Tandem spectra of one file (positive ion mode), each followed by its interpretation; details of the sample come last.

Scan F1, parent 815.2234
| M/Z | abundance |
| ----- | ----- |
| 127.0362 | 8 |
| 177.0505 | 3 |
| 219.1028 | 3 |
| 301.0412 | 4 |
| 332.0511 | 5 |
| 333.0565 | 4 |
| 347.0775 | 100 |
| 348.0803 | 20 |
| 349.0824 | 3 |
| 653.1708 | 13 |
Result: Likely formula C35H42O22 ([M+H]+, ion C35H43O22+). RT = 2.5 min.
Candidates for C35H42O22 [M+H]+, with the chance of each: 0.16 COc1cc(-c2oc3c(OC)c(O)cc(O)c3c(=O)c2OC2OC(COC(=O)CC(C)(O)CC(=O)OC3OC(CO)C(O)C(O)C3O)C(O)C(O)C2O)ccc1O | 0.84 none of these
Fragment ions: 301.0412 = C8H13O12+ | 653.1708 = C29H33O17+

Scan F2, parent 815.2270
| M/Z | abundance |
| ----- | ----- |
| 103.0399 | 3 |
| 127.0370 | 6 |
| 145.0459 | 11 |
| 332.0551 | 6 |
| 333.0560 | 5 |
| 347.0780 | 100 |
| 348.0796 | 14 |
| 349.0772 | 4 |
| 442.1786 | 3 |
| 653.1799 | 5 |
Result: Likely formula C35H42O22 ([M+H]+, ion C35H43O22+). RT = 2.6 min.
Candidates for C35H42O22 [M+H]+, with the chance of each: 0.16 COc1cc(-c2oc3c(OC)c(O)cc(O)c3c(=O)c2OC2OC(COC(=O)CC(C)(O)CC(=O)OC3OC(CO)C(O)C(O)C3O)C(O)C(O)C2O)ccc1O | 0.84 none of these
Fragment ions: 127.0370 = C6H7O3+

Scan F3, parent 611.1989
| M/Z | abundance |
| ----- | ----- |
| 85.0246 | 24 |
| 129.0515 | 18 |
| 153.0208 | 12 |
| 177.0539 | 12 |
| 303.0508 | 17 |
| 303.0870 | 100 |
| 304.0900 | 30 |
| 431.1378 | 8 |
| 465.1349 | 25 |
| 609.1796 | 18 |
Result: Formula C28H34O15, ion [M+H]+. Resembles Hesperidin (COc1ccc(C2CC(=O)c3c(O)cc(OC4OC(COC5OC(C)C(O)C(O)C5O)C(O)C(O)C4O)cc3O2)cc1O) but not peak for peak; possibly an isomer. Ambiguous: Neohesperidin (COc1ccc(C2CC(=O)c3c(O)cc(OC4OC(CO)C(O)C(O)C4OC4OC(C)C(O)C(O)C4O)cc3O2)cc1O) fits too. RT = 2.6 min.
Fragment ions: 177.0539 = C10H9O3+ | 303.0870 = C16H15O6+ | 431.1378 = C15H27O14+ | 465.1349 = C22H25O11+

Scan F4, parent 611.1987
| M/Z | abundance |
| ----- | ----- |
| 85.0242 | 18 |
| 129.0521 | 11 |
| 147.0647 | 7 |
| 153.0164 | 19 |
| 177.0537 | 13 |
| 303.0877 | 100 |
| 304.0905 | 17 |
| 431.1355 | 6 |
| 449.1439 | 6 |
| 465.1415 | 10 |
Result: The ion is C28H35O15+. Likely class: Flavonoids. RT = 2.6 min.
Fragment ions: 147.0647 = C6H11O4+ | 153.0164 = C7H5O4+ | 177.0537 = C10H9O3+ | 303.0877 = C16H15O6+ | 449.1439 = C22H25O10+ | 465.1415 = C22H25O11+

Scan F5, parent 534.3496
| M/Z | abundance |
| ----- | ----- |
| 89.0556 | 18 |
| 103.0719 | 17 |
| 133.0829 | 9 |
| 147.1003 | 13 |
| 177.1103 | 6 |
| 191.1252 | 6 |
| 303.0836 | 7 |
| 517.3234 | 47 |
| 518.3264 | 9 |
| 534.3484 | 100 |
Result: Likely formula C23H48O12 ([M+NH4]+, ion C23H52NO12+). Likely class: Organooxygen compounds. RT = 2.7 min.
Candidates for C23H48O12 [M+NH4]+, with the chance of each: 0.53 COCCOCCOCCOCCOCCOCCOCCOCCOCCOCCOCCO | 0.47 none of these
Fragment ions: 147.1003 = C7H15O3+ | 177.1103 = C8H17O4+ | 191.1252 = C9H19O4+ | 517.3234 = C23H49O12+ | 534.3484 = precursor

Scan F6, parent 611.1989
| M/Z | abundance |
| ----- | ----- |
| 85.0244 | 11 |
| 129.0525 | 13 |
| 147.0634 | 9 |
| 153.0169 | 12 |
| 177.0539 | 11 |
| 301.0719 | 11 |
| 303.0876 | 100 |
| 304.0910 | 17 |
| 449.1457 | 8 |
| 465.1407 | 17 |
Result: [M+H]+ of C28H34O15. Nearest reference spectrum Hesperidin, COc1ccc(C2CC(=O)c3c(O)cc(OC4OC(COC5OC(C)C(O)C(O)C5O)C(O)C(O)C4O)cc3O2)cc1O; the fit is partial, so an isomer is as likely. Alternative with the same formula: 7-[(2-O-alpha-L-Rhamnopyranosyl-beta-D-glucopyranosyl)oxy]-4',5-dihydroxy-3'-methoxyflavanone (COc1cc(C2CC(=O)c3c(O)cc(OC4OC(CO)C(O)C(O)C4OC4OC(C)C(O)C(O)C4O)cc3O2)ccc1O). RT = 2.7 min.
Fragment ions: 147.0634 = C6H11O4+ | 153.0169 = C7H5O4+ | 177.0539 = C10H9O3+ | 303.0876 = C16H15O6+ | 465.1407 = C22H25O11+

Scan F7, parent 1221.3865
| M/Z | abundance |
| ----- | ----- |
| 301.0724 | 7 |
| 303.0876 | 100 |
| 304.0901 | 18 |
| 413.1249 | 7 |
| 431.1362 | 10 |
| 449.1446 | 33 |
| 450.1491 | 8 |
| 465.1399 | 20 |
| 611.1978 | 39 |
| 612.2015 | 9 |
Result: The ion is C56H69O30+. RT = 2.7 min.
Candidates for C28H34O15 [2M+H]+, with the chance of each: 0.30 Hesperidin, COc1ccc(C2CC(=O)c3c(O)cc(OC4OC(COC5OC(C)C(O)C(O)C5O)C(O)C(O)C4O)cc3O2)cc1O | 0.15 Neohesperidin, COc1ccc(C2CC(=O)c3c(O)cc(OC4OC(CO)C(O)C(O)C4OC4OC(C)C(O)C(O)C4O)cc3O2)cc1O | 0.04 Clematin, COc1cc(C2CC(=O)c3c(O)cc(OC4OC(COC5OC(C)C(O)C(O)C5O)C(O)C(O)C4O)cc3O2)ccc1O | 0.51 none of these
Fragment ions: 303.0876 = C16H15O6+

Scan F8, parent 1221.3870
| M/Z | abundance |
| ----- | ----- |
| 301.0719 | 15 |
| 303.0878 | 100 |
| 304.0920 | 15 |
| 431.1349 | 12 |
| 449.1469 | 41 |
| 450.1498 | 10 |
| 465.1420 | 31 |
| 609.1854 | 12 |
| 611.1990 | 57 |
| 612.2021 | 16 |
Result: The ion is C56H69O30+. Likely class: Flavonoids. RT = 2.7 min.
Fragment ions: 301.0719 = C16H13O6+ | 303.0878 = C16H15O6+

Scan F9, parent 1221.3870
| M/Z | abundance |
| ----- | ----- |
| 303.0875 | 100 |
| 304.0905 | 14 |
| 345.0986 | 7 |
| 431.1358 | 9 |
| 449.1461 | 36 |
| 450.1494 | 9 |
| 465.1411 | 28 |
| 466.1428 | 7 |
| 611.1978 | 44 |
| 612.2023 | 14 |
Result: The ion is C56H69O30+. Likely class: Flavonoids. RT = 2.8 min.
Candidates for C28H34O15 [2M+H]+, with the chance of each: 0.30 Hesperidin, COc1ccc(C2CC(=O)c3c(O)cc(OC4OC(COC5OC(C)C(O)C(O)C5O)C(O)C(O)C4O)cc3O2)cc1O | 0.15 Neohesperidin, COc1ccc(C2CC(=O)c3c(O)cc(OC4OC(CO)C(O)C(O)C4OC4OC(C)C(O)C(O)C4O)cc3O2)cc1O | 0.04 Clematin, COc1cc(C2CC(=O)c3c(O)cc(OC4OC(COC5OC(C)C(O)C(O)C5O)C(O)C(O)C4O)cc3O2)ccc1O | 0.51 none of these
Fragment ions: 303.0875 = C16H15O6+

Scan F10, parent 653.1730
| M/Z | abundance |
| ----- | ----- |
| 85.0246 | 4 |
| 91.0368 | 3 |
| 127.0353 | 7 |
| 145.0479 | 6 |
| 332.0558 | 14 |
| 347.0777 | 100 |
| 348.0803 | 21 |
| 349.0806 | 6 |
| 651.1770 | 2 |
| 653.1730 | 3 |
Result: The ion is C29H33O17+. RT = 2.8 min.
Fragment ions: 145.0479 = C6H9O4+ | 653.1730 = precursor

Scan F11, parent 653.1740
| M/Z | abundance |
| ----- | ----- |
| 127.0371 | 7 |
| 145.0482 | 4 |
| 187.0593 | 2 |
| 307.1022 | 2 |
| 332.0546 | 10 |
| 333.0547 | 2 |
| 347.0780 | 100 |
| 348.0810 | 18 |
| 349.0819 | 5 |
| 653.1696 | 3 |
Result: The ion is C29H33O17+. RT = 2.9 min.
Fragment ions: 127.0371 = C6H7O3+ | 653.1696 = precursor

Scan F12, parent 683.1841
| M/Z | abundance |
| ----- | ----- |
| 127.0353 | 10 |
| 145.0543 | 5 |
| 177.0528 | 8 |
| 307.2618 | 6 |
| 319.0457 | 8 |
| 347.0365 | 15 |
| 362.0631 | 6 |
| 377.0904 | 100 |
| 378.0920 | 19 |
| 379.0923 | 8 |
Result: Likely formula C30H34O18 ([M+H]+, ion C30H35O18+). RT = 2.9 min.
Fragment ions: 177.0528 = C10H9O3+ | 319.0457 = C15H11O8+ | 347.0365 = C16H11O9+ | 377.0904 = C11H21O14+

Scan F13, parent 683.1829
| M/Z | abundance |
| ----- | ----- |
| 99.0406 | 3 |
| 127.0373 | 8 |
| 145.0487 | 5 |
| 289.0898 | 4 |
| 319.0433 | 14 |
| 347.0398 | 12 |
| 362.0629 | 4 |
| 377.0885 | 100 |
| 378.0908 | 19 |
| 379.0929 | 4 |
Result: Likely formula C30H34O18 ([M+H]+, ion C30H35O18+). RT = 3.0 min.
Fragment ions: 127.0373 = C6H7O3+ | 145.0487 = C6H9O4+ | 319.0433 = C15H11O8+ | 347.0398 = C16H11O9+

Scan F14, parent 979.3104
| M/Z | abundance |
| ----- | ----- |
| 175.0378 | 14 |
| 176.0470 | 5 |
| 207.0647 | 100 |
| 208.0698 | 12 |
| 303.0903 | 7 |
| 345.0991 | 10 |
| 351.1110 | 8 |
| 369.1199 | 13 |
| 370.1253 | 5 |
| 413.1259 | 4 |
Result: The ion is C45H55O24+. RT = 3.0 min.
Fragment ions: 175.0378 = C10H7O3+ | 207.0647 = C11H11O4+ | 303.0903 = C9H19O11+ | 345.0991 = C11H21O12+ | 351.1110 = C10H23O13+ | 369.1199 = C17H21O9+ | 413.1259 = C15H25O13+

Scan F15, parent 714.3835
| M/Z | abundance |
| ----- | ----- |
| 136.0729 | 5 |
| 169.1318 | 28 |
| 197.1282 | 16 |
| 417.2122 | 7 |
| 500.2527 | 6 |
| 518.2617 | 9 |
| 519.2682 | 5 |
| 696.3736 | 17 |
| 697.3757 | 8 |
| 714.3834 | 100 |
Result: Likely formula C35H51N7O9 ([M+H]+, ion C35H52N7O9+). Likely class: Carboxylic acids and derivatives. RT = 3.6 min.
Candidates for C35H51N7O9 [M+H]+, with the chance of each: 0.21 CC(C)C1NC(=O)C2CCCN2C(=O)C(C(C)C)NC(=O)C2CCCN2C(=O)C(C(C)O)NC(=O)CNC(=O)C(Cc2ccc(O)cc2)NC1=O (in silico) | 0.79 none of these
Fragment ions: 169.1318 = C9H17N2O+ | 197.1282 = C10H17N2O2+ | 696.3736 = C35H50N7O8+ | 714.3834 = precursor

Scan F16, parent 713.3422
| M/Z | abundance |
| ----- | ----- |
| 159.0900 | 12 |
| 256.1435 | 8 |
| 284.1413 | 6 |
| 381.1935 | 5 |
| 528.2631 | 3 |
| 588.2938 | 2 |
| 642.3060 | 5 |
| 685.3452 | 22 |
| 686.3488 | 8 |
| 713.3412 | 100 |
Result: Likely formula C37H44N8O7 ([M+H]+, ion C37H45N8O7+). Likely class: Carboxylic acids and derivatives. RT = 3.9 min.
Candidates for C37H44N8O7 [M+H]+, with the chance of each: 0.21 CC1NC(=O)CNC(=O)CNC(=O)C(Cc2ccccc2)NC(=O)C(Cc2c[nH]c3ccccc23)NC(=O)C2CCCN2C(=O)C2CCCN2C1=O (in silico) | 0.79 none of these
Fragment ions: 159.0900 = C10H11N2+ | 256.1435 = C15H18N3O+ | 284.1413 = C21H18N+ | 642.3060 = C34H40N7O6+ | 685.3452 = C36H45N8O6+ | 713.3412 = precursor

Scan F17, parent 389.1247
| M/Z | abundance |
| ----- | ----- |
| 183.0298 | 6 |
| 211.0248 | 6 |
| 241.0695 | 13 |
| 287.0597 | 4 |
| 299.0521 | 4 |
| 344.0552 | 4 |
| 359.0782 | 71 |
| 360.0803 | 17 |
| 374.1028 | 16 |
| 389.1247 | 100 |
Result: Likely formula C20H20O8 ([M+H]+, ion C20H21O8+). RT = 4.5 min.
Fragment ions: 183.0298 = C8H7O5+ | 211.0248 = C9H7O6+ | 241.0695 = C11H13O6+ | 299.0521 = C16H11O6+ | 359.0782 = C18H15O8+ | 389.1247 = precursor

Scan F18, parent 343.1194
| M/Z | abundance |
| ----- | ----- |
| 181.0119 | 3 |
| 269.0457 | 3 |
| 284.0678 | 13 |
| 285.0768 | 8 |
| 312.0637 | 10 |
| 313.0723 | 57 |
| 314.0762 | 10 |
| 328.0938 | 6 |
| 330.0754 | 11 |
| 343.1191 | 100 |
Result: [M+H]+ of C19H18O6. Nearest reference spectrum 6-Demethoxytangeretin, COc1ccc(-c2cc(=O)c3c(OC)cc(OC)c(OC)c3o2)cc1; the fit is partial, so an isomer is as likely. RT = 4.9 min.
Fragment ions: 181.0119 = C8H5O5+ | 285.0768 = C16H13O5+ | 313.0723 = C17H13O6+ | 343.1191 = precursor

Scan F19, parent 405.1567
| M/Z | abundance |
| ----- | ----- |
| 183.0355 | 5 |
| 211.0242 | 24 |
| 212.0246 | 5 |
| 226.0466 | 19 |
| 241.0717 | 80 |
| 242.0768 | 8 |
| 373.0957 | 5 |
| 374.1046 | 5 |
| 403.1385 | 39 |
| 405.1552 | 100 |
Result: Likely formula C21H24O8 ([M+H]+, ion C21H25O8+). RT = 5.1 min.
Candidates for C21H24O8 [M+H]+, with the chance of each: 0.41 Citromitin, COc1ccc(C2CC(=O)c3c(OC)c(OC)c(OC)c(OC)c3O2)cc1OC | 0.05 COc1c(C)cc(C2CC(=O)c3c(OC)c(OC)c(OC)c(OC)c3O2)cc1O | 0.05 COc1ccc(C=CC(=O)c2c(O)c(OC)c(OC)c(OC)c2OC)cc1OC | 0.49 none of these
Fragment ions: 211.0242 = C9H7O6+ | 241.0717 = C11H13O6+ | 405.1552 = precursor

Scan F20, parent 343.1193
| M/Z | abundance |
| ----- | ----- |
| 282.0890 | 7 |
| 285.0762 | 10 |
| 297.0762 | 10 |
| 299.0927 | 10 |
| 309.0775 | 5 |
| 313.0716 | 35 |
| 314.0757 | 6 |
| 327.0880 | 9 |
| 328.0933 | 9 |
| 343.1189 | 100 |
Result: Putatively Scutellarein tetramethyl ether (C19H18O6, [M+H]+): COc1ccc(-c2cc(=O)c3c(OC)c(OC)c(OC)cc3o2)cc1. Compound class: Phenylpropanoids and polyketides / Flavonoids. RT = 5.3 min.
Fragment ions: 285.0762 = C16H13O5+ | 297.0762 = C17H13O5+ | 299.0927 = C17H15O5+ | 309.0775 = C18H13O5+ | 313.0716 = C17H13O6+ | 327.0880 = C18H15O6+ | 343.1189 = precursor

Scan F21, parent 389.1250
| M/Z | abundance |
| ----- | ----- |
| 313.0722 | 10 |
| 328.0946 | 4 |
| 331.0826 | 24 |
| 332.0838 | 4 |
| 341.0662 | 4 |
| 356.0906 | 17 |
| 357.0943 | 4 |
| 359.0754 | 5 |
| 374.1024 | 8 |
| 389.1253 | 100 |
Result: Tentative: Artemetin (C20H20O8, [M+H]+), COc1ccc(-c2oc3cc(OC)c(OC)c(O)c3c(=O)c2OC)cc1OC, or a close isomer. RT = 5.3 min.
Fragment ions: 313.0722 = C17H13O6+ | 331.0826 = C17H15O7+ | 341.0662 = C18H13O7+ | 359.0754 = C18H15O8+ | 389.1253 = precursor

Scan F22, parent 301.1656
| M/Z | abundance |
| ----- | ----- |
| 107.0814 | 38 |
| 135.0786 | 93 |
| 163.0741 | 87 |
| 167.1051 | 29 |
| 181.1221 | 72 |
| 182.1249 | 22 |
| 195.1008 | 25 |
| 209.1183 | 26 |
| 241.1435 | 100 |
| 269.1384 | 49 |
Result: Likely formula C15H24O6 ([M+H]+, ion C15H25O6+). RT = 5.7 min.
Fragment ions: 135.0786 = C9H11O+ | 163.0741 = C10H11O2+ | 167.1051 = C10H15O2+ | 181.1221 = C11H17O2+ | 195.1008 = C11H15O3+ | 209.1183 = C12H17O3+ | 241.1435 = C13H21O4+ | 269.1384 = C14H21O5+

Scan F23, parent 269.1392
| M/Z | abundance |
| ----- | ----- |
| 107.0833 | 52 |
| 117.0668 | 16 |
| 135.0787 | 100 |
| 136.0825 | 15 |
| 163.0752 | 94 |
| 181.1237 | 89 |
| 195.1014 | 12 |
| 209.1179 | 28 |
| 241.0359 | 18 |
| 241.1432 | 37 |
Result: The ion is C14H21O5+. RT = 5.7 min.
Fragment ions: 135.0787 = C9H11O+ | 163.0752 = C10H11O2+ | 195.1014 = C11H15O3+ | 209.1179 = C12H17O3+ | 241.1432 = C13H21O4+

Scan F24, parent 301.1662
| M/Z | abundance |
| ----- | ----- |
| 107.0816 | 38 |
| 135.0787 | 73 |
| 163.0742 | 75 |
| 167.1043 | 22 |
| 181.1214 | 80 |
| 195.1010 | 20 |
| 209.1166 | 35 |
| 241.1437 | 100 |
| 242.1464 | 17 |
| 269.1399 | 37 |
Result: Likely formula C15H24O6 ([M+H]+, ion C15H25O6+). RT = 5.7 min.
Fragment ions: 135.0787 = C9H11O+ | 163.0742 = C10H11O2+ | 181.1214 = C11H17O2+ | 195.1010 = C11H15O3+ | 209.1166 = C12H17O3+ | 241.1437 = C13H21O4+ | 269.1399 = C14H21O5+

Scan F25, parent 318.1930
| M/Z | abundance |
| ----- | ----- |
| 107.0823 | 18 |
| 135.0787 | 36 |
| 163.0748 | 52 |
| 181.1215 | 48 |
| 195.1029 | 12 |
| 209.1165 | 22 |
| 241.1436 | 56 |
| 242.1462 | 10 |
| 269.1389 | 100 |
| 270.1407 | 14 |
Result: Likely formula C15H24O6 ([M+NH4]+, ion C15H28NO6+). RT = 5.7 min.
Fragment ions: 135.0787 = C9H11O+ | 163.0748 = C10H11O2+ | 181.1215 = C11H17O2+ | 209.1165 = C12H17O3+ | 241.1436 = C13H21O4+ | 269.1389 = C14H21O5+

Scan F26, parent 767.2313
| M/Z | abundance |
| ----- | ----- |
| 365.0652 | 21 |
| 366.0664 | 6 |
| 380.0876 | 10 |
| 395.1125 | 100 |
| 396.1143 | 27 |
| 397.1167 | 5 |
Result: The ion is C40H40NaO14+. Likely class: Flavonoids. RT = 5.7 min

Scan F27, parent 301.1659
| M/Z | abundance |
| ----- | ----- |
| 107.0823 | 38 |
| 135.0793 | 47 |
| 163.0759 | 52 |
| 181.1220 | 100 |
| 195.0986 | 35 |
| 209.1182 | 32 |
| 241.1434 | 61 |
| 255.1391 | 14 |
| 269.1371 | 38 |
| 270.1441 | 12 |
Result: Likely formula C15H24O6 ([M+H]+, ion C15H25O6+). RT = 5.7 min.
Fragment ions: 135.0793 = C9H11O+ | 163.0759 = C10H11O2+ | 181.1220 = C11H17O2+ | 209.1182 = C12H17O3+ | 241.1434 = C13H21O4+ | 269.1371 = C14H21O5+

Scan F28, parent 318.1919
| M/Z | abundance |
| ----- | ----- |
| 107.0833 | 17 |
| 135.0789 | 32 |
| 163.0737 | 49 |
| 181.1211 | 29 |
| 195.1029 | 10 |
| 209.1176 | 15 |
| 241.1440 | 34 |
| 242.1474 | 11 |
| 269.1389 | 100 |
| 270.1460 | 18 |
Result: Likely formula C15H24O6 ([M+NH4]+, ion C15H28NO6+). RT = 5.8 min.
Fragment ions: 135.0789 = C9H11O+ | 163.0737 = C10H11O2+ | 181.1211 = C11H17O2+ | 209.1176 = C12H17O3+ | 241.1440 = C13H21O4+ | 269.1389 = C14H21O5+

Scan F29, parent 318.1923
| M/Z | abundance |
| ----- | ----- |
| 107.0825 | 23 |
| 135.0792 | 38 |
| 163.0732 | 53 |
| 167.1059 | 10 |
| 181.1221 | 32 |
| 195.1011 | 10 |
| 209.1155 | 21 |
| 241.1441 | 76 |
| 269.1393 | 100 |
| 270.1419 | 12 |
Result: Likely formula C15H24O6 ([M+NH4]+, ion C15H28NO6+). RT = 5.8 min.
Fragment ions: 135.0792 = C9H11O+ | 163.0732 = C10H11O2+ | 167.1059 = C10H15O2+ | 181.1221 = C11H17O2+ | 209.1155 = C12H17O3+ | 241.1441 = C13H21O4+ | 269.1393 = C14H21O5+

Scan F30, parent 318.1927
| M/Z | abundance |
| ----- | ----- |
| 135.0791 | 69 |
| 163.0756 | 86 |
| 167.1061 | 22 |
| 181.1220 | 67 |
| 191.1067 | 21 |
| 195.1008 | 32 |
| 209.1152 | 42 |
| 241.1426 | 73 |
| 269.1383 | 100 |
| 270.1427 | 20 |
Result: Likely formula C15H24O6 ([M+NH4]+, ion C15H28NO6+). RT = 5.8 min.
Fragment ions: 135.0791 = C9H11O+ | 163.0756 = C10H11O2+ | 167.1061 = C10H15O2+ | 181.1220 = C11H17O2+ | 191.1067 = C12H15O2+ | 209.1152 = C12H17O3+ | 241.1426 = C13H21O4+ | 269.1383 = C14H21O5+

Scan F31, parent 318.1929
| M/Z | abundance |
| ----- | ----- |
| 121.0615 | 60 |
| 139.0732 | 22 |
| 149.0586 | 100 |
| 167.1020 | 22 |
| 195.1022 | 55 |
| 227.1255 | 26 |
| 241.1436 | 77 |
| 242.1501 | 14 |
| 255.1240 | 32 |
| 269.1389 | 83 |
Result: Likely formula C15H24O6 ([M+NH4]+, ion C15H28NO6+). RT = 5.9 min.
Fragment ions: 149.0586 = C9H9O2+ | 227.1255 = C12H19O4+ | 241.1436 = C13H21O4+ | 255.1240 = C13H19O5+ | 269.1389 = C14H21O5+

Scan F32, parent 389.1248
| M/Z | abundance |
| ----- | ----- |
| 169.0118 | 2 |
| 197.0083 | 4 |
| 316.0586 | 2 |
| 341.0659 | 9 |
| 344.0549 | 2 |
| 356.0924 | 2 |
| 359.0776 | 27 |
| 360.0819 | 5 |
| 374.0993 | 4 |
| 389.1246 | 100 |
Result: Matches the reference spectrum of 5-Demethylnobiletin. Formula C20H20O8, ion [M+H]+, structure COc1ccc(-c2cc(=O)c3c(O)c(OC)c(OC)c(OC)c3o2)cc1OC. Compound class: Phenylpropanoids and polyketides > Flavonoids. RT = 6.0 min.
Fragment ions: 169.0118 = C7H5O5+ | 197.0083 = C8H5O6+ | 341.0659 = C18H13O7+ | 359.0776 = C18H15O8+ | 389.1246 = precursor

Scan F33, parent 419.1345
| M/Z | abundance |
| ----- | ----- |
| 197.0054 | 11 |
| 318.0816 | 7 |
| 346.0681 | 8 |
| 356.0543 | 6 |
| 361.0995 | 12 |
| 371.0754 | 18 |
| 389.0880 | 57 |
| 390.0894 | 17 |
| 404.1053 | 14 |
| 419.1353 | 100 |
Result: [M+H]+ of C21H22O9: COc1ccc(-c2oc3c(OC)c(OC)c(OC)c(O)c3c(=O)c2OC)cc1OC, or an isomer much like it. RT = 6.3 min.
Candidates for C21H22O9 [M+H]+, with the chance of each: 0.16 Gardenin A, COc1cc(-c2cc(=O)c3c(O)c(OC)c(OC)c(OC)c3o2)cc(OC)c1OC | 0.07 7-Hydroxy-3,3',4',5,6,8-hexamethoxyflavone, COc1ccc(-c2oc3c(OC)c(O)c(OC)c(OC)c3c(=O)c2OC)cc1OC | 0.06 COc1ccc(-c2oc3c(OC)c(OC)c(OC)c(O)c3c(=O)c2OC)cc1OC | 0.03 COc1ccc(-c2oc3c(O)c(OC)c(OC)c(OC)c3c(=O)c2OC)cc1OC | 0.68 none of these
Fragment ions: 197.0054 = C8H5O6+ | 371.0754 = C19H15O8+ | 389.0880 = C19H17O9+ | 419.1353 = precursor

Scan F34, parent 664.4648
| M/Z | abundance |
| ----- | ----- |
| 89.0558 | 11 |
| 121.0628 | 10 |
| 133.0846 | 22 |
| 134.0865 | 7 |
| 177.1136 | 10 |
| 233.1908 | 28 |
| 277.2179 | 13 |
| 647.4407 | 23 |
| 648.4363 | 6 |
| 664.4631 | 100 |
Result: The ion is C34H66NO11+. Likely class: Benzene and substituted derivatives. RT = 7.5 min.
Fragment ions: 121.0628 = C8H9O+ | 133.0846 = C6H13O3+ | 233.1908 = C16H25O+ | 277.2179 = C18H29O2+ | 664.4631 = precursor

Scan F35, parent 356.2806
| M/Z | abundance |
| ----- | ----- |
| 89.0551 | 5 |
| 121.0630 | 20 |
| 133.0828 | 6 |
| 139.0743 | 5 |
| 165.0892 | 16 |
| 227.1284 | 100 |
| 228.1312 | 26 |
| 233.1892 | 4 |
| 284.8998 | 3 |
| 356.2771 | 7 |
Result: Likely formula C20H34O4 ([M+NH4]+, ion C20H38NO4+). Likely class: Benzene and substituted derivatives. RT = 7.5 min.
Candidates for C20H34O4 [M+NH4]+, with the chance of each: 0.56 CC(C)(C)CC(C)(C)c1ccc(OCCOCCOCCO)cc1 | 0.44 none of these
Fragment ions: 121.0630 = C8H9O+ | 139.0743 = C8H11O2+ | 165.0892 = C10H13O2+ | 227.1284 = C12H19O4+ | 356.2771 = precursor

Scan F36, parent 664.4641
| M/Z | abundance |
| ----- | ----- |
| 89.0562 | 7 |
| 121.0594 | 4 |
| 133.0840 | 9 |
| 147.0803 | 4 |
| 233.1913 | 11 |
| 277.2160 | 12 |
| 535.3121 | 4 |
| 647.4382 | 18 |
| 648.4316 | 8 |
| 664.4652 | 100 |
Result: The ion is C34H66NO11+. Likely class: Benzene and substituted derivatives. RT = 7.5 min.
Fragment ions: 133.0840 = C6H13O3+ | 147.0803 = C10H11O+ | 233.1913 = C16H25O+ | 277.2160 = C18H29O2+ | 535.3121 = C26H47O11+ | 647.4382 = C34H63O11+ | 648.4316 = C33H62NO11+ | 664.4652 = precursor

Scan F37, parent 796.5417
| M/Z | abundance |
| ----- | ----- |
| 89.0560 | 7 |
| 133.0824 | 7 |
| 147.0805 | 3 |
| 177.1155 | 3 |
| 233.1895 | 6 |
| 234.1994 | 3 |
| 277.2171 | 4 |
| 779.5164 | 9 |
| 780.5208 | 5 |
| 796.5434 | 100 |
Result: The ion is C40H78NO14+. RT = 7.7 min.
Fragment ions: 147.0805 = C10H11O+ | 233.1895 = C16H25O+ | 277.2171 = C18H29O2+ | 779.5164 = C40H75O14+ | 796.5434 = precursor

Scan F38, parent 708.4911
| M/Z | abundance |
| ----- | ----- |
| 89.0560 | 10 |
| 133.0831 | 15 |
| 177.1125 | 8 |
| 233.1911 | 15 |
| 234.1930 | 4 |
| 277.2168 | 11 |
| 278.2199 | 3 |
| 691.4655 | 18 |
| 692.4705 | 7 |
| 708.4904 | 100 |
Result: Likely formula C36H66O12 ([M+NH4]+, ion C36H70NO12+). RT = 8.1 min.
Candidates for C36H66O12 [M+NH4]+, with the chance of each: 0.51 Octoxynol-11, CC(C)(C)CC(C)(C)c1ccc(OCCOCCOCCOCCOCCOCCOCCOCCOCCOCCOCCO)cc1 | 0.11 CCCCCCCCc1ccc(OCCOCCOCCOCCOCCOCCOCCOCCOCCOCCOCCO)cc1 | 0.38 none of these
Fragment ions: 177.1125 = C8H17O4+ | 233.1911 = C16H25O+ | 277.2168 = C18H29O2+ | 691.4655 = C36H67O12+ | 708.4904 = precursor

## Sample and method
Sample origin: Citrus sinensis
Instrument: maXis 4G
Study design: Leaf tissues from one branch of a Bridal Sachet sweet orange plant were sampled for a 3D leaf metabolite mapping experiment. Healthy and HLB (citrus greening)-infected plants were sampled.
Extract: ethanol (100%)
Material: leaf
Study: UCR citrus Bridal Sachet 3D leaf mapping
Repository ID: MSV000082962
